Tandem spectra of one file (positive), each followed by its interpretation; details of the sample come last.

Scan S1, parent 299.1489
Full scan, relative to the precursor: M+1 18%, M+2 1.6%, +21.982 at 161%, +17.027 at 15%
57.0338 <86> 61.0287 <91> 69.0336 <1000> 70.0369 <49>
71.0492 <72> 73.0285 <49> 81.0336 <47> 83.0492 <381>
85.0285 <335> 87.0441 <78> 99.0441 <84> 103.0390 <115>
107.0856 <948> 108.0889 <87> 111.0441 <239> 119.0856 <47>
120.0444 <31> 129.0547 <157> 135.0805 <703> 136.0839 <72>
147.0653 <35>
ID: C15H23O6+; most likely C15H22O6 as [M+H]+. No structure assigned. It comes off at 6.3 min. CE 40.
Peaks:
- 135.0805: C9H11O+
- 129.0547: C6H9O3+
- 119.0856: C9H11+
- 111.0441: C6H7O2+
- 107.0856: C8H11+
- 103.0390: C4H7O3+
- 99.0441: C5H7O2+
- 87.0441: C4H7O2+
- 85.0285: C4H5O2+
- 83.0492: C5H7O+
- 81.0336: C5H5O+
- 73.0285: C3H5O2+
- 71.0492: C4H7O+
- 69.0336: C4H5O+
- 61.0287: C2H5O2+
- 57.0338: C3H5O+
Ranked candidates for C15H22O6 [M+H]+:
- Cc1ccc(C2OCC(O)C(C(O)C(O)CO)O2)cc1C: 14%
- Cc1ccc(C2OC(CO)C(O)C(C(O)CO)O2)cc1C: 11%
- Cc1ccc(C2OCC(O)C(C(O)C(O)CO)O2)c(C)c1: 5%
- other: 70%

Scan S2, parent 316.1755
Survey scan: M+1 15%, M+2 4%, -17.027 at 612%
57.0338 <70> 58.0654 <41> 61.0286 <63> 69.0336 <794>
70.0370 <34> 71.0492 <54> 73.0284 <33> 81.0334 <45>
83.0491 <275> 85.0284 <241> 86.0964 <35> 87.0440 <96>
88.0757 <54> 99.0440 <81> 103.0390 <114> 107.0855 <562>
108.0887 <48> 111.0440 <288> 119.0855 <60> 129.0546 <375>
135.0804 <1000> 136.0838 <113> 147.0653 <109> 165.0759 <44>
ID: The ion is C15H26NO6+. It comes off at 6.4 min. CE 40.
Peaks:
- 165.0759: C6H13O5+
- 147.0653: C6H11O4+
- 135.0804: C9H11O+
- 129.0546: C6H9O3+
- 119.0855: C9H11+
- 111.0440: C6H7O2+
- 107.0855: C8H11+
- 103.0390: C4H7O3+
- 99.0440: C5H7O2+
- 87.0440: C4H7O2+
- 85.0284: C4H5O2+
- 83.0491: C5H7O+
- 81.0334: C5H5O+
- 71.0492: C4H7O+
- 69.0336: C4H5O+
- 61.0286: C2H5O2+
- 57.0338: C3H5O+

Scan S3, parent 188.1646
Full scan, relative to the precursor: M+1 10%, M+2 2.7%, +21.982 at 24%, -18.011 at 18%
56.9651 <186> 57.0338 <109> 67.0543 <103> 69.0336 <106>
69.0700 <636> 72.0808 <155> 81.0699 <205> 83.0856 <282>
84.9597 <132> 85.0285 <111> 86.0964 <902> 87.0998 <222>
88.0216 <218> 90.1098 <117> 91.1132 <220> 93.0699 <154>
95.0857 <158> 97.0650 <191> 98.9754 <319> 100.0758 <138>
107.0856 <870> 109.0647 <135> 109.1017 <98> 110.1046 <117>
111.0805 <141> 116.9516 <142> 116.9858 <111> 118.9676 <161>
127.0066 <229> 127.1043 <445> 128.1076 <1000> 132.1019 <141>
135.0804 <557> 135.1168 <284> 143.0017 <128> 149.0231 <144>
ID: The ion is C10H22NO2+. It comes off at 6.4 min. CE 40.
Peaks:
- 135.1168: C10H15+ loss of 2 H2O + NH3
- 132.1019: C6H14NO2+ loss of C4H8
- 128.1076: C7H14NO+ loss of C3H8O
- 111.0805: C7H11O+ loss of C3H11NO
- 109.1017: C8H13+ loss of C2H9NO2
- 107.0856: C8H11+ loss of C2H11NO2
- 100.0758: C5H10NO+ loss of C5H12O
- 97.0650: C6H9O+ loss of C4H13NO
- 95.0857: C7H11+ loss of C3H11NO2
- 93.0699: C7H9+ loss of C3H13NO2
- 86.0964: C5H12N+
- 85.0285: C4H5O2+
- 83.0856: C6H11+
- 81.0699: C6H9+
- 72.0808: C4H10N+
- 69.0700: C5H9+
- 69.0336: C4H5O+
- 67.0543: C5H7+
- 57.0338: C3H5O+

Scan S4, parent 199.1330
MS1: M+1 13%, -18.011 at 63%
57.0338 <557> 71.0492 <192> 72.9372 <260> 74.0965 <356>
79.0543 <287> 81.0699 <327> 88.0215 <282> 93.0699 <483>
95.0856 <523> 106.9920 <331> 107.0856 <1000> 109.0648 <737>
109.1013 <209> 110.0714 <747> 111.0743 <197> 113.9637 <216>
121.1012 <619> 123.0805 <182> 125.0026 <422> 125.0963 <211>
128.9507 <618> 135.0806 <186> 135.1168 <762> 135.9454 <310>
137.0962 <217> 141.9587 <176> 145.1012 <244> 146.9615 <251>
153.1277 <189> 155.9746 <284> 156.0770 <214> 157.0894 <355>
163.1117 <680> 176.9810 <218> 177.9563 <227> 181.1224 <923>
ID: The ion is C11H19O3+. It comes off at 6.4 min. CE 40.
Peaks:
- 181.1224: C11H17O2+ loss of H2O
- 163.1117: C11H15O+ loss of 2 H2O
- 153.1277: C10H17O+ loss of CH2O2
- 145.1012: C11H13+ loss of 3 H2O
- 137.0962: C9H13O+ loss of C2H6O2
- 135.1168: C10H15+ loss of CH2O2 + H2O
- 135.0806: C9H11O+ loss of C2H8O2
- 125.0963: C8H13O+ loss of C3H6O2
- 123.0805: C8H11O+ loss of C3H8O2
- 121.1012: C9H13+ loss of C2H6O3
- 109.1013: C8H13+ loss of C3H6O3
- 109.0648: C7H9O+ loss of C4H10O2
- 107.0856: C8H11+ loss of C3H8O3
- 95.0856: C7H11+
- 93.0699: C7H9+
- 81.0699: C6H9+
- 79.0543: C6H7+
- 71.0492: C4H7O+
- 57.0338: C3H5O+

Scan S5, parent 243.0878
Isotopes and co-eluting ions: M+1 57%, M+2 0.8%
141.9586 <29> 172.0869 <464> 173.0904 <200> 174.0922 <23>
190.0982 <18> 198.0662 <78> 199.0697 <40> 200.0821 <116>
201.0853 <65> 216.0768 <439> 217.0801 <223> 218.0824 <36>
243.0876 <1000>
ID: C12H10N4O2, seen as [M+H]+. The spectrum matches lumichrome, O=c1[nH]c(=O)c2nc3cc(C)c(C)cc3nc2[nH]1 (MSI level 2). Stereochemistry is not determined. It comes off at 6.6 min. CE 40.
Peaks:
- 243.0876: C12H11N4O2+ (precursor)
- 216.0768: C11H10N3O2+ loss of HCN
- 200.0821: C11H10N3O+ loss of HNCO
- 198.0662: C11H8N3O+ loss of CH3NO
- 172.0869: C10H10N3+ loss of C2HNO2

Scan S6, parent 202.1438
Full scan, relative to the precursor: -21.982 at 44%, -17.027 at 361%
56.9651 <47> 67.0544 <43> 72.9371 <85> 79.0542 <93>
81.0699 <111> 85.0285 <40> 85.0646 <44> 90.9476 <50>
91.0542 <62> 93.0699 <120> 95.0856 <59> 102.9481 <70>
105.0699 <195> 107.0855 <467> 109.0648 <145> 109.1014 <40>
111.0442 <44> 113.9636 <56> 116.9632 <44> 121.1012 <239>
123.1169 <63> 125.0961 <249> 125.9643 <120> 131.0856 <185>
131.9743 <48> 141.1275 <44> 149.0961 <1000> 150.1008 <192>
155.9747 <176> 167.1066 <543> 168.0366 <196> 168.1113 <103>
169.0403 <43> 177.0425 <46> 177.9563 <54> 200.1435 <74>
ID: The ion is C10H20NO3+. It comes off at 6.6 min. CE 40.
Peaks:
- 167.1066: C10H15O2+ loss of H2O + NH3
- 149.0961: C10H13O+ loss of 2 H2O + NH3
- 141.1275: C9H17O+ loss of CH3NO2
- 131.0856: C10H11+ loss of H9NO3
- 125.0961: C8H13O+ loss of C2H7NO2
- 123.1169: C9H15+ loss of CH5NO3
- 121.1012: C9H13+ loss of CH7NO3
- 111.0442: C6H7O2+ loss of C4H13NO
- 109.1014: C8H13+ loss of C2H7NO3
- 109.0648: C7H9O+ loss of C3H11NO2
- 107.0855: C8H11+ loss of C2H9NO3
- 105.0699: C8H9+ loss of C2H11NO3
- 95.0856: C7H11+
- 93.0699: C7H9+
- 91.0542: C7H7+
- 85.0646: C5H9O+
- 81.0699: C6H9+
- 79.0542: C6H7+
- 67.0544: C5H7+

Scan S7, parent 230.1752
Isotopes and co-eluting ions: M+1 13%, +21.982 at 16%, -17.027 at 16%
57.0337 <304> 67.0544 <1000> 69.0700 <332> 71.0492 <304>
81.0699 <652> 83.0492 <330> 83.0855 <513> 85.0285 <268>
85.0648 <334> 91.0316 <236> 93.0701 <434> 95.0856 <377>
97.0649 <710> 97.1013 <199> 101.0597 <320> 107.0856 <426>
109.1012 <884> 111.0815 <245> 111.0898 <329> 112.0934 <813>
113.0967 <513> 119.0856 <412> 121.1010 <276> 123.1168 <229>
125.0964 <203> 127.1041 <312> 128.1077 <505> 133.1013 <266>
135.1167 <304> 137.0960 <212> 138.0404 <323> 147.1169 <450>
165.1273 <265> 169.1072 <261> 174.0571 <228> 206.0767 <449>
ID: The ion is C12H24NO3+. It comes off at 6.6 min. CE 40.
Peaks:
- 165.1273: C11H17O+ loss of CH7NO2
- 147.1169: C11H15+ loss of CH9NO3
- 137.0960: C9H13O+ loss of C3H11NO2
- 135.1167: C10H15+ loss of C2H9NO3
- 133.1013: C10H13+ loss of C2H11NO3
- 125.0964: C8H13O+
- 123.1168: C9H15+
- 121.1010: C9H13+
- 119.0856: C9H11+
- 113.0967: C7H13O+
- 109.1012: C8H13+
- 107.0856: C8H11+
- 101.0597: C5H9O2+
- 97.1013: C7H13+
- 97.0649: C6H9O+
- 95.0856: C7H11+
- 93.0701: C7H9+
- 85.0648: C5H9O+
- 85.0285: C4H5O2+
- 83.0855: C6H11+
- 83.0492: C5H7O+
- 81.0699: C6H9+
- 71.0492: C4H7O+
- 69.0700: C5H9+
- 67.0544: C5H7+
- 57.0337: C3H5O+

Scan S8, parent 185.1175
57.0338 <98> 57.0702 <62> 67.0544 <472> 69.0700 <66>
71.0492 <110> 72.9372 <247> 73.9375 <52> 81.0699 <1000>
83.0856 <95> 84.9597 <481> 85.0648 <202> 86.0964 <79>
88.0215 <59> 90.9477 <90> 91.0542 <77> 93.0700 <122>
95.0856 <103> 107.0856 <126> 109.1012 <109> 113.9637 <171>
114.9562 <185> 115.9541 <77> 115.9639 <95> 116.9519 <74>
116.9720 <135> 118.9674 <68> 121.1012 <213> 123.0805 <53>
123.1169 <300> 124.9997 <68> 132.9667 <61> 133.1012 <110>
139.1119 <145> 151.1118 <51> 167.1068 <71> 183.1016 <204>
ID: The ion is C10H17O3+. It comes off at 6.8 min. CE 40.
Peaks:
- 167.1068: C10H15O2+ loss of H2O
- 139.1119: C9H15O+ loss of CH2O2
- 123.1169: C9H15+ loss of CH2O3
- 123.0805: C8H11O+ loss of C2H6O2
- 121.1012: C9H13+ loss of CH2O2 + H2O
- 109.1012: C8H13+ loss of C2H4O3
- 107.0856: C8H11+ loss of C2H6O3
- 95.0856: C7H11+ loss of C3H6O3
- 93.0700: C7H9+ loss of C3H8O3
- 91.0542: C7H7+ loss of C3H10O3
- 85.0648: C5H9O+
- 83.0856: C6H11+
- 81.0699: C6H9+
- 71.0492: C4H7O+
- 69.0700: C5H9+
- 67.0544: C5H7+
- 57.0702: C4H9+
- 57.0338: C3H5O+

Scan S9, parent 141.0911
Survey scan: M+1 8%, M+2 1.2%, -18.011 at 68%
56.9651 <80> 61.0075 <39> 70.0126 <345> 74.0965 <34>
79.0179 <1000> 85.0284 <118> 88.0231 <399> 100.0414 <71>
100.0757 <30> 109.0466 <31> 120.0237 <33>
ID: C8H13O2+; most likely C8H12O2 as [M+H]+. No structure assigned. It comes off at 6.8 min. CE 40.
Peaks:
- 85.0284: C4H5O2+ loss of C4H8
- 79.0179: C5H3O+ loss of C3H10O
Ranked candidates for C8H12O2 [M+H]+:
- 2E,5-Hexadienyl acetate, C=CCC=CCOC(C)=O: 13%
- other: 87%

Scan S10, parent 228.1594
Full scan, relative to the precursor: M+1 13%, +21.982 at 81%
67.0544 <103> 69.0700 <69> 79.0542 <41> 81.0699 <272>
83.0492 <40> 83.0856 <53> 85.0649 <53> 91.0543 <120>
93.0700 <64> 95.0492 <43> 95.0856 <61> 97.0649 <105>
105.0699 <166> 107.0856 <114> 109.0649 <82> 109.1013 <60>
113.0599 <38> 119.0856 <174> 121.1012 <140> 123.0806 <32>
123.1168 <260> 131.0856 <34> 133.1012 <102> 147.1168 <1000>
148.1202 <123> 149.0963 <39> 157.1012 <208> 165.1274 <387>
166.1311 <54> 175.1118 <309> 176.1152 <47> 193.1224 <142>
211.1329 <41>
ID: Level 3: related to the [M+H]+ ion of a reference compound, NC(CCCCCC(=O)O)CCCCC(=O)O, with -H2O (-18.0106 Da). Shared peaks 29, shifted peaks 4. Ion formula C12H22NO3+. Reads as water lost: an anhydro form, or an in-source dehydration ion of the same compound. The formula is firmer than the structure. It comes off at 6.8 min. CE 40.
Peaks:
- 211.1329: C12H19O3+ loss of NH3
- 193.1224: C12H17O2+ loss of H2O + NH3
- 175.1118: C12H15O+ loss of 2 H2O + NH3
- 165.1274: C11H17O+ loss of CH5NO2
- 157.1012: C12H13+ loss of H9NO3
- 149.0963: C10H13O+ loss of C2H9NO2
- 147.1168: C11H15+ loss of CH7NO3
- 133.1012: C10H13+ loss of C2H9NO3
- 131.0856: C10H11+ loss of C2H11NO3
- 123.1168: C9H15+
- 121.1012: C9H13+
- 119.0856: C9H11+
- 113.0599: C6H9O2+
- 109.1013: C8H13+
- 109.0649: C7H9O+
- 107.0856: C8H11+
- 105.0699: C8H9+
- 97.0649: C6H9O+
- 95.0856: C7H11+
- 95.0492: C6H7O+
- 93.0700: C7H9+
- 91.0543: C7H7+
- 85.0649: C5H9O+
- 83.0856: C6H11+
- 83.0492: C5H7O+
- 81.0699: C6H9+
- 79.0542: C6H7+
- 69.0700: C5H9+
- 67.0544: C5H7+

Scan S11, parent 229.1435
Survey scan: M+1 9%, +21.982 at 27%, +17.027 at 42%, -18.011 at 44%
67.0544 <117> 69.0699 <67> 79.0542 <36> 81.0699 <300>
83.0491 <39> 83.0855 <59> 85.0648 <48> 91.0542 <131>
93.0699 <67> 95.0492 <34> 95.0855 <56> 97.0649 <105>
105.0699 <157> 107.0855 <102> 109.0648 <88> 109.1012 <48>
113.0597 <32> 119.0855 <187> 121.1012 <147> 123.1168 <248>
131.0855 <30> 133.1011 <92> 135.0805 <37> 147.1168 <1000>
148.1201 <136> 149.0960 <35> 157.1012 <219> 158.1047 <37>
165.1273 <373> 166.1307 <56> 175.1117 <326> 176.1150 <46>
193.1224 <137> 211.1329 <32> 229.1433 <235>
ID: [M+H]+ of C12H20O4. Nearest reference: FA 12:2;O2; the fit is partial. It comes off at 6.8 min. CE 40.
Peaks:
- 229.1433: C12H21O4+ (precursor)
- 193.1224: C12H17O2+ loss of 2 H2O
- 175.1117: C12H15O+ loss of 3 H2O
- 165.1273: C11H17O+ loss of CH2O2 + H2O
- 157.1012: C12H13+ loss of H8O4
- 147.1168: C11H15+ loss of CH6O4
- 133.1011: C10H13+ loss of C2H8O4
- 123.1168: C9H15+
- 121.1012: C9H13+
- 119.0855: C9H11+
- 113.0597: C6H9O2+
- 109.1012: C8H13+
- 109.0648: C7H9O+
- 107.0855: C8H11+
- 105.0699: C8H9+
- 97.0649: C6H9O+
- 95.0855: C7H11+
- 95.0492: C6H7O+
- 93.0699: C7H9+
- 91.0542: C7H7+
- 85.0648: C5H9O+
- 83.0855: C6H11+
- 83.0491: C5H7O+
- 81.0699: C6H9+
- 79.0542: C6H7+
- 69.0699: C5H9+
- 67.0544: C5H7+

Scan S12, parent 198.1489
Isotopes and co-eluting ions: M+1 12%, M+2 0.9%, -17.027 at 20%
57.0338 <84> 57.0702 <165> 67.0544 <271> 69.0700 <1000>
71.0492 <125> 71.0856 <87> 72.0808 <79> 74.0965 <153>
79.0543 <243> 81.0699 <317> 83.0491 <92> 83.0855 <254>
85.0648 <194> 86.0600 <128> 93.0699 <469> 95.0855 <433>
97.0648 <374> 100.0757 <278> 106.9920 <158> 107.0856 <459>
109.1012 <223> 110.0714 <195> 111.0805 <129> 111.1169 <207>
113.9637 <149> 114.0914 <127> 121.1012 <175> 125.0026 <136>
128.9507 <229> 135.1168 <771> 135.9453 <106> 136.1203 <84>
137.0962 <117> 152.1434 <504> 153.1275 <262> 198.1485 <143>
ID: The ion is C11H20NO2+. It comes off at 6.9 min. CE 40.
Peaks:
- 198.1485: C11H20NO2+ (precursor)
- 153.1275: C10H17O+ loss of CH3NO
- 152.1434: C10H18N+ loss of CH2O2
- 137.0962: C9H13O+ loss of C2H7NO
- 135.1168: C10H15+ loss of CH5NO2
- 121.1012: C9H13+ loss of C2H7NO2
- 114.0914: C6H12NO+ loss of C5H8O
- 111.1169: C8H15+ loss of C3H5NO2
- 111.0805: C7H11O+ loss of C4H9NO
- 109.1012: C8H13+ loss of C3H7NO2
- 107.0856: C8H11+ loss of C3H9NO2
- 100.0757: C5H10NO+ loss of C6H10O
- 97.0648: C6H9O+
- 95.0855: C7H11+
- 93.0699: C7H9+
- 86.0600: C4H8NO+
- 85.0648: C5H9O+
- 83.0855: C6H11+
- 83.0491: C5H7O+
- 81.0699: C6H9+
- 79.0543: C6H7+
- 74.0965: C4H12N+
- 72.0808: C4H10N+
- 71.0856: C5H11+
- 71.0492: C4H7O+
- 69.0700: C5H9+
- 67.0544: C5H7+
- 57.0702: C4H9+
- 57.0338: C3H5O+

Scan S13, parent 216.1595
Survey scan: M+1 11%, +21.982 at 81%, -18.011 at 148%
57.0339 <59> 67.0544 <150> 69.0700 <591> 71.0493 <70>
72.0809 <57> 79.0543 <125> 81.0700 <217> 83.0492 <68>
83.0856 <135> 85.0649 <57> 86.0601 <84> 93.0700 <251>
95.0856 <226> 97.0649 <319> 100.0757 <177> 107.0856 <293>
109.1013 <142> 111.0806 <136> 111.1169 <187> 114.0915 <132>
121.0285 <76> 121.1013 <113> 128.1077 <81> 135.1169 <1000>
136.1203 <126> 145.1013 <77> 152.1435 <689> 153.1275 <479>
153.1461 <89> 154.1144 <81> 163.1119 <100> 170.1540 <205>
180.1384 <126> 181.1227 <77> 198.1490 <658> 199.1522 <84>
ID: C11H22NO3+; most likely C11H21NO3 as [M+H]+. No structure assigned. It comes off at 6.9 min. CE 40.
Peaks:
- 198.1490: C11H20NO2+ loss of H2O
- 181.1227: C11H17O2+ loss of H2O + NH3
- 180.1384: C11H18NO+ loss of 2 H2O
- 170.1540: C10H20NO+ loss of CH2O2
- 163.1119: C11H15O+ loss of 2 H2O + NH3
- 153.1275: C10H17O+ loss of CH5NO2
- 152.1435: C10H18N+ loss of CH2O2 + H2O
- 145.1013: C11H13+ loss of H9NO3
- 135.1169: C10H15+ loss of CH7NO3
- 128.1077: C7H14NO+ loss of C4H8O2
- 121.1013: C9H13+ loss of C2H9NO3
- 114.0915: C6H12NO+
- 111.1169: C8H15+
- 111.0806: C7H11O+
- 109.1013: C8H13+
- 107.0856: C8H11+
- 100.0757: C5H10NO+
- 97.0649: C6H9O+
- 95.0856: C7H11+
- 93.0700: C7H9+
- 86.0601: C4H8NO+
- 85.0649: C5H9O+
- 83.0856: C6H11+
- 83.0492: C5H7O+
- 81.0700: C6H9+
- 79.0543: C6H7+
- 72.0809: C4H10N+
- 71.0493: C4H7O+
- 69.0700: C5H9+
- 67.0544: C5H7+
- 57.0339: C3H5O+
Ranked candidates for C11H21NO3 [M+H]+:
- 11-amino-11-oxoundecanoic acid, NC(=O)CCCCCCCCCC(=O)O (in silico): 18%
- other: 82%

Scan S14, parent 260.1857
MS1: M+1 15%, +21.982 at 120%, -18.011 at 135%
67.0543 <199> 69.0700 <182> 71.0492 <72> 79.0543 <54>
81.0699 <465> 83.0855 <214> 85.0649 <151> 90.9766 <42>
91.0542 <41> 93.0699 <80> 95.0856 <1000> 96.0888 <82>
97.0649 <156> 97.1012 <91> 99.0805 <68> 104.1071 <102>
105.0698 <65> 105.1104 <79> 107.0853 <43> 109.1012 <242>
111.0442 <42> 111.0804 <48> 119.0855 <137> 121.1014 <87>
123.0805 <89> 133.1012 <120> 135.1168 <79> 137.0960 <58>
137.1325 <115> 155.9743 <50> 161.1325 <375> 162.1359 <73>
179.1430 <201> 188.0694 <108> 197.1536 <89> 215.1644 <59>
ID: The ion is C13H26NO4+. It comes off at 7.0 min. CE 40.
Peaks:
- 215.1644: C12H23O3+ loss of CH3NO
- 197.1536: C12H21O2+ loss of CH5NO2
- 179.1430: C12H19O+ loss of CH7NO3
- 161.1325: C12H17+ loss of CH9NO4
- 137.1325: C10H17+
- 137.0960: C9H13O+
- 135.1168: C10H15+
- 133.1012: C10H13+
- 123.0805: C8H11O+
- 121.1014: C9H13+
- 119.0855: C9H11+
- 111.0804: C7H11O+
- 111.0442: C6H7O2+
- 109.1012: C8H13+
- 107.0853: C8H11+
- 105.0698: C8H9+
- 99.0805: C6H11O+
- 97.1012: C7H13+
- 97.0649: C6H9O+
- 95.0856: C7H11+
- 93.0699: C7H9+
- 91.0542: C7H7+
- 85.0649: C5H9O+
- 83.0855: C6H11+
- 81.0699: C6H9+
- 79.0543: C6H7+
- 71.0492: C4H7O+
- 69.0700: C5H9+
- 67.0543: C5H7+

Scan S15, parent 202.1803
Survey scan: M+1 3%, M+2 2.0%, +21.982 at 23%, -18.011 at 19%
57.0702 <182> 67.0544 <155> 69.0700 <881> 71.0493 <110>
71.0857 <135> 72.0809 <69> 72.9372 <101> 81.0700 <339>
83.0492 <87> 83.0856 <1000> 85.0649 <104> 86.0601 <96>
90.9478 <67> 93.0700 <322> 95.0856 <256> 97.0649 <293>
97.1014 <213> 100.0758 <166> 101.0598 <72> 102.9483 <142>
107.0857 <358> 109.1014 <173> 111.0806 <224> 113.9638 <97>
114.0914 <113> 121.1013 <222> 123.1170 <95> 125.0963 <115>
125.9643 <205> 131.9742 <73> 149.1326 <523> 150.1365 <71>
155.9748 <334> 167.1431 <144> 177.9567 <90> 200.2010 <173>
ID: The ion is C11H24NO2+. It comes off at 7.0 min. CE 40.
Peaks:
- 167.1431: C11H19O+ loss of H2O + NH3
- 149.1326: C11H17+ loss of 2 H2O + NH3
- 125.0963: C8H13O+ loss of C3H11NO
- 123.1170: C9H15+ loss of C2H9NO2
- 121.1013: C9H13+ loss of C2H11NO2
- 114.0914: C6H12NO+ loss of C5H12O
- 111.0806: C7H11O+ loss of C4H13NO
- 109.1014: C8H13+ loss of C3H11NO2
- 107.0857: C8H11+ loss of C3H13NO2
- 101.0598: C5H9O2+
- 100.0758: C5H10NO+
- 97.1014: C7H13+
- 97.0649: C6H9O+
- 95.0856: C7H11+
- 93.0700: C7H9+
- 86.0601: C4H8NO+
- 85.0649: C5H9O+
- 83.0856: C6H11+
- 83.0492: C5H7O+
- 81.0700: C6H9+
- 72.0809: C4H10N+
- 71.0857: C5H11+
- 71.0493: C4H7O+
- 69.0700: C5H9+
- 67.0544: C5H7+
- 57.0702: C4H9+

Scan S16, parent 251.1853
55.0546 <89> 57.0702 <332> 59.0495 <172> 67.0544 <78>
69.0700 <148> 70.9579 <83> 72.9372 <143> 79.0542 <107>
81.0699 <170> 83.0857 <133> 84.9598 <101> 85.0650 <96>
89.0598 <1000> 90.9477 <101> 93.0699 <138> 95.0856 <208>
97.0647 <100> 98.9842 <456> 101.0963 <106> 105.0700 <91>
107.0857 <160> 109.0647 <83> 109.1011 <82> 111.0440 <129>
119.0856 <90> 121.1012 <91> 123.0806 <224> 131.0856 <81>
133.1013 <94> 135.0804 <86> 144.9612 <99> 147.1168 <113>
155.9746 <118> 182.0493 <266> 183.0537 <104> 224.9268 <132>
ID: C12H27O5+; most likely C12H26O5 as [M+H]+. No structure assigned. It comes off at 7.1 min. CE 40.
Peaks:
- 147.1168: C11H15+
- 135.0804: C9H11O+
- 133.1013: C10H13+
- 131.0856: C10H11+
- 123.0806: C8H11O+
- 121.1012: C9H13+
- 119.0856: C9H11+
- 111.0440: C6H7O2+
- 109.1011: C8H13+
- 109.0647: C7H9O+
- 107.0857: C8H11+
- 105.0700: C8H9+
- 101.0963: C6H13O+
- 97.0647: C6H9O+
- 95.0856: C7H11+
- 93.0699: C7H9+
- 89.0598: C4H9O2+
- 85.0650: C5H9O+
- 83.0857: C6H11+
- 81.0699: C6H9+
- 79.0542: C6H7+
- 69.0700: C5H9+
- 67.0544: C5H7+
- 59.0495: C3H7O+
- 57.0702: C4H9+
- 55.0546: C4H7+

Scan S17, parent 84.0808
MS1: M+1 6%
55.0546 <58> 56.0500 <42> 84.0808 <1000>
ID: The ion is C5H10N+. May be an in-source fragment. It comes off at 7.2 min. CE 40.
Peaks:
- 84.0808: C5H10N+ (precursor)
- 56.0500: C3H6N+ loss of C2H4
- 55.0546: C4H7+ loss of CH3N

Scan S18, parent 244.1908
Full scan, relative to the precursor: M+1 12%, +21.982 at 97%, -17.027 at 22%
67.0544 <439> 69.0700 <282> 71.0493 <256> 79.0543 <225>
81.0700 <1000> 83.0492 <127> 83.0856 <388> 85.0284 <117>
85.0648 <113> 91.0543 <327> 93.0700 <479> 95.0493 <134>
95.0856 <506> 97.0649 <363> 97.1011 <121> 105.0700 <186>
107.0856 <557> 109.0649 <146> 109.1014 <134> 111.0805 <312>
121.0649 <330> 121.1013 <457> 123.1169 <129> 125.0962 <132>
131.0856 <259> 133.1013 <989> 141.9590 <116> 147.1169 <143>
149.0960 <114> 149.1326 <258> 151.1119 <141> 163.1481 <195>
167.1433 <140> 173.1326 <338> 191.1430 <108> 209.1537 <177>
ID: The ion is C13H26NO3+. It comes off at 7.3 min. CE 40.
Peaks:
- 209.1537: C13H21O2+ loss of H2O + NH3
- 191.1430: C13H19O+ loss of 2 H2O + NH3
- 173.1326: C13H17+ loss of H9NO3
- 167.1433: C11H19O+ loss of C2H7NO2
- 163.1481: C12H19+ loss of CH7NO3
- 151.1119: C10H15O+ loss of C3H11NO2
- 149.1326: C11H17+ loss of C2H9NO3
- 149.0960: C10H13O+ loss of C3H13NO2
- 147.1169: C11H15+ loss of C2H11NO3
- 133.1013: C10H13+
- 131.0856: C10H11+
- 125.0962: C8H13O+
- 123.1169: C9H15+
- 121.1013: C9H13+
- 121.0649: C8H9O+
- 111.0805: C7H11O+
- 109.1014: C8H13+
- 109.0649: C7H9O+
- 107.0856: C8H11+
- 105.0700: C8H9+
- 97.1011: C7H13+
- 97.0649: C6H9O+
- 95.0856: C7H11+
- 95.0493: C6H7O+
- 93.0700: C7H9+
- 91.0543: C7H7+
- 85.0648: C5H9O+
- 85.0284: C4H5O2+
- 83.0856: C6H11+
- 83.0492: C5H7O+
- 81.0700: C6H9+
- 79.0543: C6H7+
- 71.0493: C4H7O+
- 69.0700: C5H9+
- 67.0544: C5H7+

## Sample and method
Organism: Caenorhabditis elegans
Sample: treatment: heat shock; method: positive mode; extract: Unfractionated
Study: Heatshock response of C. elegans using IROA (II)
